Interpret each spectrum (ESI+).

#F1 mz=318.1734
87.0263 57 C4H7S+
88.0757 58 C4H10NO+
93.0698 41 C7H9+
107.0854 44 C8H11+
114.0371 66 C5H8NS+
127.0575 97 C7H11S+
135.1167 42 C10H15+
141.0731 74 C8H13S+
150.1277 40 C10H16N+
167.0888 178 C10H15S+
169.1044 478 C10H17S+
184.1153 305 C10H18NS+
186.1309 99 C10H20NS+
198.1487 136 C11H20NO2+
202.1258 334 C10H20NOS+
248.1314 999 C11H22NO3S+
256.1728 89 C14H26NOS+
282.1520 183 C15H24NO2S+
Annotation: Likely formula C15H27NO4S ([M+H]+, ion C15H28NO4S+). (p = 0.87). Retention time: 378 s.

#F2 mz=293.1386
101.0597 433 C5H9O2+
107.0855 229 C8H11+
109.0649 199 C7H9O+
145.1012 197 C11H13+
153.0910 696 C9H13O2+
159.1170 208 C12H15+
173.0959 230 C12H13O+
187.1117 336 C13H15O+
195.1014 999 C11H15O3+
201.1272 221 C14H17O+
215.1065 244 C14H15O2+
229.1218 425 C15H17O2+
233.1167 252 C14H17O3+
247.1322 280 C15H19O3+
257.1173 383 C16H17O3+
275.1281 518 C16H19O4+
275.1642 280
293.1380 734 C16H21O5+ precursor
Annotation: Composition C16H21O5+; not identified further. (p = 1.00). Retention time: 378 s.

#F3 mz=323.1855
97.0284 69 C5H5O2+
109.0648 32
133.1011 29
151.0754 195 C9H11O2+
161.0961 38
167.0705 34
173.1325 30
175.1117 61 C12H15O+
179.0703 60 C10H11O3+
189.1272 84 C13H17O+
207.1379 88 C13H19O2+
217.1225 57 C14H17O2+
235.1329 999 C14H19O3+
259.1329 30
287.1638 37
305.1383 34
305.1746 104 C18H25O4+
323.1851 593 C18H27O5+ precursor
Annotation: Composition C18H27O5+; not identified further. (p = 1.00). Retention time: 379 s.

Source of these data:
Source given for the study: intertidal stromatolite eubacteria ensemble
Acquired on: Q Exactive
Study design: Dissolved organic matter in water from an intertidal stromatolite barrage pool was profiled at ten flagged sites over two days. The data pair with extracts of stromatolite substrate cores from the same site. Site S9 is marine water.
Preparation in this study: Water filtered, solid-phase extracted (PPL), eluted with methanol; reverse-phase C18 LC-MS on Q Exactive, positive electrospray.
Setting: marine water
Method: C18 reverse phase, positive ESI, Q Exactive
Extract: methanol (100%)
Site: S9
Material: pool water (dissolved organic matter)
Study: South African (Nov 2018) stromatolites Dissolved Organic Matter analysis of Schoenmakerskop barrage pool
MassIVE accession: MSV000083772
